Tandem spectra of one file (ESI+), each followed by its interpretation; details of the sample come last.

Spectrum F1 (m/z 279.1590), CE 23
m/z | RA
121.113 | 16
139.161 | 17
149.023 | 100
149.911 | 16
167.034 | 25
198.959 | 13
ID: Likely formula C16H22O4 ([M+H]+, ion C16H23O4+). Class: Benzene and substituted derivatives. Estimated probability 0.96. Retention time: 333 s.
Assigned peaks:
167.034 C8H7O4+
149.023 C8H5O3+
Ranked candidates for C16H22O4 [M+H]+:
Diisobutyl phthalate, CC(C)COC(=O)c1ccccc1C(=O)OCC(C)C 26%
Octyl hydrogen phthalate, CCCCCCCCOC(=O)c1ccccc1C(=O)O 5%
Dibutyl phthalate, CCCCOC(=O)c1ccccc1C(=O)OCCCC 4%
not listed 65%

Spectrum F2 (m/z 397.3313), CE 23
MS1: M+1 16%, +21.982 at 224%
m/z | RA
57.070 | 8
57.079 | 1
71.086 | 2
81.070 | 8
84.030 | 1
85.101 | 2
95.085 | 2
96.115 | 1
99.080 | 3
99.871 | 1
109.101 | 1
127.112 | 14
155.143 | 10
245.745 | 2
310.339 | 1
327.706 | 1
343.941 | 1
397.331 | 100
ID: Ion formula C24H45O4+; adduct and structure open. May be an in-source fragment. Estimated probability 0.99. Retention time: 384 s.
Assigned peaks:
397.331 C24H45O4+ precursor
155.143 C10H19O+
127.112 C8H15O+
109.101 C8H13+
99.080 C6H11O+
95.085 C7H11+
85.101 C6H13+
81.070 C6H9+
71.086 C5H11+
57.070 C4H9+

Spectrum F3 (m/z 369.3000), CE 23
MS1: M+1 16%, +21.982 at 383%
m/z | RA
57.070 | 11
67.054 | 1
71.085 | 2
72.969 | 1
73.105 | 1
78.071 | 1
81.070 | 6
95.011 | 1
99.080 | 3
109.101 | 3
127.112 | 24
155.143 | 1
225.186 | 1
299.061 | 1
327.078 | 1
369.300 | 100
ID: Ion formula C22H41O4+; adduct and structure open. Class: Fatty Acyls. May be an in-source fragment. Estimated probability 1.00. Retention time: 387 s.
Assigned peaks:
369.300 C22H41O4+ precursor
225.186 C14H25O2+
155.143 C10H19O+
127.112 C8H15O+
109.101 C8H13+
99.080 C6H11O+
81.070 C6H9+
71.085 C5H11+
67.054 C5H7+
57.070 C4H9+

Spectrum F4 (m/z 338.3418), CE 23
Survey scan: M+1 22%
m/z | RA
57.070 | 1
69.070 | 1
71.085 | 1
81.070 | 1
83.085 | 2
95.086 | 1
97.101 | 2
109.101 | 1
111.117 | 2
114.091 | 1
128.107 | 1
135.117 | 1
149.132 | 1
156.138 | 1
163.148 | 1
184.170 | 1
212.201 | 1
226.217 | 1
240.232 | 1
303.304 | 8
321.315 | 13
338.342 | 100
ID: Likely formula C22H43NO ([M+H]+, ion C22H44NO+). Class: Fatty Acyls. Estimated probability 1.00. Retention time: 353 s.
Assigned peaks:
338.342 C22H44NO+ precursor
321.315 C22H41O+
303.304 C22H39+
240.232 C15H30NO+
226.217 C14H28NO+
212.201 C13H26NO+
184.170 C11H22NO+
163.148 C12H19+
156.138 C9H18NO+
149.132 C11H17+
135.117 C10H15+
128.107 C7H14NO+
114.091 C6H12NO+
111.117 C8H15+
109.101 C8H13+
97.101 C7H13+
95.086 C7H11+
83.085 C6H11+
81.070 C6H9+
71.085 C5H11+
69.070 C5H9+
57.070 C4H9+

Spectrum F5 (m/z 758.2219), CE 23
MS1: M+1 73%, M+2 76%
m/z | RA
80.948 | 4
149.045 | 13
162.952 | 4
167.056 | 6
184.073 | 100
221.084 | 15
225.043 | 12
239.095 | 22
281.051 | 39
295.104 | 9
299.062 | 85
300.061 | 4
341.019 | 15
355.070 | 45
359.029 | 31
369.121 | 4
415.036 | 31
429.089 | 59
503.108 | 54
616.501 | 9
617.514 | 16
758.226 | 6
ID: Not annotated. Retention time: 359 s.

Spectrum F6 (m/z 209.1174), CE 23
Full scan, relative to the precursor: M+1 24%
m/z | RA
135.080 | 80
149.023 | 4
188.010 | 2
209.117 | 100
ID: Ion formula C12H17O3+; adduct and structure open. Estimated probability 0.95. Retention time: 335 s.
Assigned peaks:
209.117 C12H17O3+ precursor
135.080 C9H11O+

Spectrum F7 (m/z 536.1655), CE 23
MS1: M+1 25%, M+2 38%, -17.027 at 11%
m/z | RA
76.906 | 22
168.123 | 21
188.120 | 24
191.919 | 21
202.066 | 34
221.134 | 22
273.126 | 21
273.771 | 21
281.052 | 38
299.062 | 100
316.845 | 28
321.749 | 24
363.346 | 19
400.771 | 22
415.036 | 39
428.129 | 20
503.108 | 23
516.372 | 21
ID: Not annotated. Retention time: 323 s.

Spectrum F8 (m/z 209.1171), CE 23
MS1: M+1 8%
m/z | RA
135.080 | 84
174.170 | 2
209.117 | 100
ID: Ion formula C12H17O3+; adduct and structure open. Estimated probability 0.98. Retention time: 324 s.
Assigned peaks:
209.117 C12H17O3+ precursor
135.080 C9H11O+

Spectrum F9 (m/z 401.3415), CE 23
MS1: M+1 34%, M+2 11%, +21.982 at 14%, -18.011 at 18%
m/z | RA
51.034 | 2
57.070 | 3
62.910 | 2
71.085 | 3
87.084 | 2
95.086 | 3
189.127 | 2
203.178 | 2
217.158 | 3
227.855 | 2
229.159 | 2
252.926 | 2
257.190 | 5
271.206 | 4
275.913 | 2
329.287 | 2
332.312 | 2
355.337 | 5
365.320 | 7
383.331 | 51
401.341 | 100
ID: Likely formula C27H44O2 ([M+H]+, ion C27H45O2+). Class: Steroids and steroid derivatives. Estimated probability 0.91. Retention time: 357 s.
Assigned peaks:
401.341 C27H45O2+ precursor
383.331 C27H43O+
365.320 C27H41+
271.206 C19H27O+
257.190 C18H25O+
229.159 C16H21O+
217.158 C15H21O+
189.127 C13H17O+
95.086 C7H11+
71.085 C5H11+
57.070 C4H9+
Ranked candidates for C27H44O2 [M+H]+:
7-Oxocholesterol, CC(C)CCCC(C)C1CCC2C3C(=O)C=C4CC(O)CCC4(C)C3CCC12C 30%
5alpha-Cholestane-3,6-dione, CC(C)CCCC(C)C1CCC2C3CC(=O)C4CC(=O)CCC4(C)C3CCC12C 13%
CC(C)CCCC(C)C1CCC2C3=CCC4CC(O)CCC4(C)C34OC4CC21C 10%
Cholesta-5,7-diene-1,3-diol, CC(C)CCCC(C)C1CCC2C3=CC=C4CC(O)CC(O)C4(C)C3CCC21C 6%
Colestolone, CC(C)CCCC(C)C1CC(=O)C2=C3CCC4CC(O)CCC4(C)C3CCC21C 6%
not listed 35%

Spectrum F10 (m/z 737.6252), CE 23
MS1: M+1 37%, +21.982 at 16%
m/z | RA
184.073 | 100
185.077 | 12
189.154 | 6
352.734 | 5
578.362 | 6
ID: Not annotated. Retention time: 357 s.

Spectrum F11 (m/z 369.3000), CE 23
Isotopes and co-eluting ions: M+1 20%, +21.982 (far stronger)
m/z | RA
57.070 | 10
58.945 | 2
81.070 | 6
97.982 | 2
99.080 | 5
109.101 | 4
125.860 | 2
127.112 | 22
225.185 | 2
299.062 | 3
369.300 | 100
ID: Ion formula C22H41O4+; adduct and structure open. Class: Fatty Acyls. Estimated probability 1.00. Retention time: 344 s.
Assigned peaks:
369.300 C22H41O4+ precursor
225.185 C14H25O2+
127.112 C8H15O+
109.101 C8H13+
99.080 C6H11O+
81.070 C6H9+
57.070 C4H9+

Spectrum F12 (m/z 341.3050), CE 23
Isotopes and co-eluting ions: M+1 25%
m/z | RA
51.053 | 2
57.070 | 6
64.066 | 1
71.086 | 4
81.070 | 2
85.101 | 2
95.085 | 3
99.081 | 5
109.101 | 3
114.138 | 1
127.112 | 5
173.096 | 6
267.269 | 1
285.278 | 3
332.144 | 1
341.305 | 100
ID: Ion formula C21H41O3+; adduct and structure open. Class: Glycerolipids. Estimated probability 1.00. Retention time: 350 s.
Assigned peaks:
341.305 C21H41O3+ precursor
285.278 C18H37O2+
127.112 C8H15O+
109.101 C8H13+
99.081 C6H11O+
95.085 C7H11+
85.101 C6H13+
81.070 C6H9+
71.086 C5H11+
57.070 C4H9+

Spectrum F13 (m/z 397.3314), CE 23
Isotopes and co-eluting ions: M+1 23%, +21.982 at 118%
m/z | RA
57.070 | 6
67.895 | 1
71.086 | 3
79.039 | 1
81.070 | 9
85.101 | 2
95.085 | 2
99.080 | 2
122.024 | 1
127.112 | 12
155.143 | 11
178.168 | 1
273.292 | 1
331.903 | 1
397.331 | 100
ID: Ion formula C24H45O4+; adduct and structure open. May be an in-source fragment. Estimated probability 0.99. Retention time: 395 s.
Assigned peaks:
397.331 C24H45O4+ precursor
155.143 C10H19O+
127.112 C8H15O+
99.080 C6H11O+
95.085 C7H11+
85.101 C6H13+
81.070 C6H9+
79.039 C2H7O3+
71.086 C5H11+
57.070 C4H9+

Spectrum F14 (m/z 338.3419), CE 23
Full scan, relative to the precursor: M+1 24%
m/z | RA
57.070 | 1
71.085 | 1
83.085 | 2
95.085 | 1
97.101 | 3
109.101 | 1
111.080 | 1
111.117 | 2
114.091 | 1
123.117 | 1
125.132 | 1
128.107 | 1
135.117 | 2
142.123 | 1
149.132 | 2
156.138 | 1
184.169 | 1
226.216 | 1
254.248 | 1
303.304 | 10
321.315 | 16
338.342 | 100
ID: Ion formula C22H44NO+; adduct and structure open. Class: Fatty Acyls. Estimated probability 1.00. Retention time: 374 s.
Assigned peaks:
338.342 C22H44NO+ precursor
321.315 C22H41O+
303.304 C22H39+
254.248 C16H32NO+
226.216 C14H28NO+
184.169 C11H22NO+
156.138 C9H18NO+
149.132 C11H17+
142.123 C8H16NO+
135.117 C10H15+
128.107 C7H14NO+
125.132 C9H17+
123.117 C9H15+
114.091 C6H12NO+
111.117 C8H15+
111.080 C7H11O+
109.101 C8H13+
97.101 C7H13+
95.085 C7H11+
83.085 C6H11+
71.085 C5H11+
57.070 C4H9+

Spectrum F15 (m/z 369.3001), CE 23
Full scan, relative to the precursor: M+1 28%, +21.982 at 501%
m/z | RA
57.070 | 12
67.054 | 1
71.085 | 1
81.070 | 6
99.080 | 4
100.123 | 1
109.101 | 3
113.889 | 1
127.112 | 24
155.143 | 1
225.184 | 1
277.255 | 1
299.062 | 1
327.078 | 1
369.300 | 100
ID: Ion formula C22H41O4+; adduct and structure open. Class: Fatty Acyls. May be an in-source fragment. Estimated probability 1.00. Retention time: 376 s.
Assigned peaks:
369.300 C22H41O4+ precursor
225.184 C14H25O2+
155.143 C10H19O+
127.112 C8H15O+
109.101 C8H13+
99.080 C6H11O+
81.070 C6H9+
67.054 C5H7+
57.070 C4H9+

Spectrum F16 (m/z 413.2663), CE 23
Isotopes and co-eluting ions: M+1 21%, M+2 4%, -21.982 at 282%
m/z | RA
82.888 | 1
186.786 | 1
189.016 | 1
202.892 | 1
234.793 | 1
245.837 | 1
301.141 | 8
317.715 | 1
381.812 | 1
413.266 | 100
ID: Ion formula C19H42O7P+; adduct and structure open. May be an in-source fragment. Estimated probability 0.95. Retention time: 375 s.
Assigned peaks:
413.266 C19H42O7P+ precursor
301.141 C11H26O7P+
189.016 C3H10O7P+

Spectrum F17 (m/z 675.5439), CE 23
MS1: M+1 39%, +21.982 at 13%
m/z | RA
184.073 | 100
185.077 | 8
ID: Likely formula C37H75N2O6P ([M+H]+, ion C37H76N2O6P+). Class: Sphingolipids. Estimated probability 0.98. Retention time: 379 s.
Assigned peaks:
184.073 C5H15NO4P+

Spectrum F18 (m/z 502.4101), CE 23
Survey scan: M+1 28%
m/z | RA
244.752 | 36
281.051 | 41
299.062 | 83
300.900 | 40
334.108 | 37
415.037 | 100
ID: No confident match or formula. Retention time: 386 s.

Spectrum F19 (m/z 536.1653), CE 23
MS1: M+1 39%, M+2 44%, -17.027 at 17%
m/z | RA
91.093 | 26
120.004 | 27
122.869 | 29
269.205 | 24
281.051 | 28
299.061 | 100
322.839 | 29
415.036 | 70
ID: Not annotated. Retention time: 353 s.

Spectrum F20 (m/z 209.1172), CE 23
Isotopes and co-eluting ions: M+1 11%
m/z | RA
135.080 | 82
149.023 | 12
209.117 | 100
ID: Ion formula C12H17O3+; adduct and structure open. Estimated probability 0.98. Retention time: 347 s.
Assigned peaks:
209.117 C12H17O3+ precursor
135.080 C9H11O+

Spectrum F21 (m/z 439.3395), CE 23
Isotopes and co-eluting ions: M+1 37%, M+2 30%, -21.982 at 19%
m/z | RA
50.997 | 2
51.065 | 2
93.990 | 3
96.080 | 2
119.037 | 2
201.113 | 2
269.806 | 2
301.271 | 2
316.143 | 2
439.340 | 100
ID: Unknown. Retention time: 328 s.

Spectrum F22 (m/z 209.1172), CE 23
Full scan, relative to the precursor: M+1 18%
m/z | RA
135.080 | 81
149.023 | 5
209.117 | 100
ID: Ion formula C12H17O3+; adduct and structure open. Estimated probability 0.97. Retention time: 373 s.
Assigned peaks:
209.117 C12H17O3+ precursor
135.080 C9H11O+

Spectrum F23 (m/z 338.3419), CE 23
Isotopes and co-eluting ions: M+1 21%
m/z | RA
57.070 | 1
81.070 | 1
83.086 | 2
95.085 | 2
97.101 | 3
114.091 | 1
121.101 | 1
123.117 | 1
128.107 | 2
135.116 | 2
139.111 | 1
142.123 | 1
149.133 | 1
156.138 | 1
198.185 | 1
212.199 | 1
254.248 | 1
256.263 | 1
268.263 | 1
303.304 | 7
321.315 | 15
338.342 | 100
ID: Likely formula C22H43NO ([M+H]+, ion C22H44NO+). Class: Fatty Acyls. Estimated probability 0.96. Retention time: 385 s.
Assigned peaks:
338.342 C22H44NO+ precursor
321.315 C22H41O+
303.304 C22H39+
268.263 C17H34NO+
256.263 C16H34NO+
254.248 C16H32NO+
198.185 C12H24NO+
156.138 C9H18NO+
149.133 C11H17+
142.123 C8H16NO+
139.111 C9H15O+
135.116 C10H15+
128.107 C7H14NO+
123.117 C9H15+
121.101 C9H13+
114.091 C6H12NO+
97.101 C7H13+
95.085 C7H11+
83.086 C6H11+
81.070 C6H9+
57.070 C4H9+

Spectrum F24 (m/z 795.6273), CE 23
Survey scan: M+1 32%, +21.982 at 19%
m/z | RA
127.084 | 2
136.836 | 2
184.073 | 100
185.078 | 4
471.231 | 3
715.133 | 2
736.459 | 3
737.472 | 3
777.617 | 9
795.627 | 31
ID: No annotation. Retention time: 371 s.

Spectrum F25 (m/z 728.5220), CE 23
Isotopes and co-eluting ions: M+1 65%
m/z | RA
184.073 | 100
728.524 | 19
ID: Lipid: PC 32:3 (C40H74NO8P, [M+H]+). Retention time: 384 s.
Assigned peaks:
728.524 C40H75NO8P+ precursor
184.073 C5H15NO4P+

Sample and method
Organism or sample type: Homo sapiens
Mass spectrometer: Thermo Orbitrap Exploris 240
Preparation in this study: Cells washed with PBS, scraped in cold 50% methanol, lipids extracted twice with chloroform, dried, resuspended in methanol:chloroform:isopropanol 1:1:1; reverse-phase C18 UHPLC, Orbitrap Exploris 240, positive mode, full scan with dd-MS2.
Study design: Human fibroblasts were infected with HCMV or mock-infected and fed a deuterium-labeled LPC(17:0) tracer or ethanol vehicle. Lipids were extracted at 24, 48 and 72 hours post infection to measure PC synthesis via the Lands cycle.
Material: cultured fibroblast cells
Time: 48 hours post infection
Treatment: mock infection
Strain: HFF-hTERT fibroblasts
Project: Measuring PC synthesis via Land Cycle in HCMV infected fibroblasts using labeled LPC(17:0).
